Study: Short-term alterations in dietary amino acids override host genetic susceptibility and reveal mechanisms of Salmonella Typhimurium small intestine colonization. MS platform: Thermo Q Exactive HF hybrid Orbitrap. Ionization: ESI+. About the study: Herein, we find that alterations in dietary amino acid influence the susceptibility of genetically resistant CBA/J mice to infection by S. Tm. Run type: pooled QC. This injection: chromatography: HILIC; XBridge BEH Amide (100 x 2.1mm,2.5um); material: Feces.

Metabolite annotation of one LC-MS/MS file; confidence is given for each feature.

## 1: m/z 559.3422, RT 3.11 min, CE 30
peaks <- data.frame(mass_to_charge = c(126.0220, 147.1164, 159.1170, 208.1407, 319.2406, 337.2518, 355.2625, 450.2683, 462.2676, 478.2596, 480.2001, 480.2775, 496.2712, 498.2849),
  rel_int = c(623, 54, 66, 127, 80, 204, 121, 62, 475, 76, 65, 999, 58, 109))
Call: Unassigned.

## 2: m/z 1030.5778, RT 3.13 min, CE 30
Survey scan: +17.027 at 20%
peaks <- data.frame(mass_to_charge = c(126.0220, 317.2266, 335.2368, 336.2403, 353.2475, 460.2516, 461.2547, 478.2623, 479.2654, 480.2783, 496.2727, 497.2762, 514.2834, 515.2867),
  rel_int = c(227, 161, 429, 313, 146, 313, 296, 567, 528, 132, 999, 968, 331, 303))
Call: No annotation.

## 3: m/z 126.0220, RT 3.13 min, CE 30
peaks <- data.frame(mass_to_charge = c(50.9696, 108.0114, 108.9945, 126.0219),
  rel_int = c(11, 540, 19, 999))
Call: The ion is C2H8NO3S+. Likely class: Organic sulfonic acids and derivatives. Possibly formed in the source. (p = 1.00).
Assigned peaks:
- 126.0219 C2H8NO3S+ precursor
- 108.0114 C2H6NO2S+

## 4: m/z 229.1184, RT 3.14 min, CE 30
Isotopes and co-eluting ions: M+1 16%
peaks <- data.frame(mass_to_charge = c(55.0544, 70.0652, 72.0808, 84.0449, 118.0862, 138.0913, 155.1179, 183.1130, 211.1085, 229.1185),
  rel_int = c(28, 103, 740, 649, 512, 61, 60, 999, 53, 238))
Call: The ion is C10H17N2O4+. Likely class: Carboxylic acids and derivatives. (p = 1.00).
Structure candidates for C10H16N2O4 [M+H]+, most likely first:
- 29% Pyroglutamylvaline, CC(C)C(NC(=O)C1CCC(=O)N1)C(=O)O
- 7% 3-(3,6-dioxo-5-propan-2-ylpiperazin-2-yl)propanoic acid, CC(C)C1NC(=O)C(CCC(=O)O)NC1=O
- 64% something else
Assigned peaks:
- 229.1185 C10H17N2O4+ precursor
- 211.1085 C10H15N2O3+
- 183.1130 C9H15N2O2+
- 155.1179 C8H15N2O+
- 138.0913 C8H12NO+
- 118.0862 C5H12NO2+
- 84.0449 C4H6NO+
- 72.0808 C4H10N+
- 70.0652 C4H8N+

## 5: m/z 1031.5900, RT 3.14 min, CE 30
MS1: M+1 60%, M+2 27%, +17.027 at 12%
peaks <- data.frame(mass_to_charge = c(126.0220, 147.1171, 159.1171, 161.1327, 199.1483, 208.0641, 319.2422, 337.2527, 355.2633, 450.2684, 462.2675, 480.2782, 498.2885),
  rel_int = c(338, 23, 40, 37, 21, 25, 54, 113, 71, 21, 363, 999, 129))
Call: The ion is C52H91N2O14S2+. Likely class: Steroids and steroid derivatives. (p = 1.00).
Structure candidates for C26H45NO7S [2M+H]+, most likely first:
- 30% taurohyocholic acid, CC(CCC(=O)NCCS(=O)(=O)O)C1CCC2C3C(O)C(O)C4CC(O)CCC4(C)C3CCC12C
- 70% something else
Assigned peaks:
- 498.2885 C26H44NO6S+
- 480.2782 C26H42NO5S+
- 462.2675 C26H40NO4S+
- 355.2633 C24H35O2+
- 159.1171 C12H15+
- 126.0220 C2H8NO3S+

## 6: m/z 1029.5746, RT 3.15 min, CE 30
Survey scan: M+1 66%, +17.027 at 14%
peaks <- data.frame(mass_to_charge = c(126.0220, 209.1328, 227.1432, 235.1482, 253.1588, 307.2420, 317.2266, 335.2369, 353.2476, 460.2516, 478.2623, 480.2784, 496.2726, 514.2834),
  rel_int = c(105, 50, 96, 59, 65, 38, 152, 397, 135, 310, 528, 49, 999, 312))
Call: Unknown.

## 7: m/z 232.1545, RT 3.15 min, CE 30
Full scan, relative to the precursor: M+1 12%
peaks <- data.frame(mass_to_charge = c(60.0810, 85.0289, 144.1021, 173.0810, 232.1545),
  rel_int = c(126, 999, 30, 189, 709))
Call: Lipid CAR 4:0 (C11H22NO4, [M]+), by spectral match. Compound class: acylcarnitine.
Assigned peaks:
- 232.1545 C11H22NO4+ precursor
- 173.0810 C8H13O4+
- 144.1021 C7H14NO2+
- 85.0289 C4H5O2+
- 60.0810 C3H10N+

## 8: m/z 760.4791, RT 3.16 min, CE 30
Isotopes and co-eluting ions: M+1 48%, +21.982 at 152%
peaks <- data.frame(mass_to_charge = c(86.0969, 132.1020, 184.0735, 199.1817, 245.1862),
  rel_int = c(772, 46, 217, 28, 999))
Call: Unknown.

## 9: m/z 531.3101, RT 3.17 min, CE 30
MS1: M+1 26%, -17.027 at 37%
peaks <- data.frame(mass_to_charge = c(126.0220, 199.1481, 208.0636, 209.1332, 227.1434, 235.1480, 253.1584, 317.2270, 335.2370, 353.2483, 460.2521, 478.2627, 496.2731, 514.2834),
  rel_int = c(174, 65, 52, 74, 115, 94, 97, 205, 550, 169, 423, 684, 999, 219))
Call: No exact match. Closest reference: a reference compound, CC(CCC(=O)O)C1CCC2C3C(O)CC4CC(NCCS(=O)(=O)O)CCC4(C)C3CC(O)C12C ([M+NH4]+ 533.3255), shifted by -2.0157 (-H2). Ion C26H47N2O7S+, neutral C26H43NO7S. The scaffold is a hypothesis.
Assigned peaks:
- 514.2834 C26H44NO7S+
- 496.2731 C26H42NO6S+
- 478.2627 C26H40NO5S+
- 460.2521 C26H38NO4S+
- 353.2483 C24H33O2+
- 227.1434 C16H19O+
- 209.1332 C16H17+
- 199.1481 C15H19+
- 126.0220 C2H8NO3S+

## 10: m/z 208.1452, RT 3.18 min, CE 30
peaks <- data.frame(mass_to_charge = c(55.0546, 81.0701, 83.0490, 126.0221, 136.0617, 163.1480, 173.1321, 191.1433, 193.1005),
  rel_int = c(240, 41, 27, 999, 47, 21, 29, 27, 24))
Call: Unassigned.

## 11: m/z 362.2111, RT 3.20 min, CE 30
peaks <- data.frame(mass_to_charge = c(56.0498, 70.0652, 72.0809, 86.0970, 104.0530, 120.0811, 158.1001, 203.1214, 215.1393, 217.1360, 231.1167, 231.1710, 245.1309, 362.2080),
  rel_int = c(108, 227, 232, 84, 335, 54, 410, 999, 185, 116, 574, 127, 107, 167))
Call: Likely formula C16H31N3O4S ([M+H]+, ion C16H32N3O4S+). (p = 0.98).
Assigned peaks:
- 362.2080 C16H32N3O4S+ precursor
- 231.1710 C11H23N2O3+
- 231.1167 C10H19N2O2S+
- 215.1393 C10H19N2O3+
- 203.1214 C9H19N2OS+
- 158.1001 C8H16NS+
- 120.0811 C8H10N+
- 104.0530 C4H10NS+
- 86.0970 C5H12N+
- 72.0809 C4H10N+
- 70.0652 C4H8N+
- 56.0498 C3H6N+

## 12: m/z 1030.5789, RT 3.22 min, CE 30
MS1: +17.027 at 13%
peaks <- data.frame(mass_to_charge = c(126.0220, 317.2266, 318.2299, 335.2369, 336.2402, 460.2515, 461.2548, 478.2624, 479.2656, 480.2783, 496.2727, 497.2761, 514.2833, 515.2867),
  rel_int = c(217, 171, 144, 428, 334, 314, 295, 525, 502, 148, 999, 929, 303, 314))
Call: Unknown.
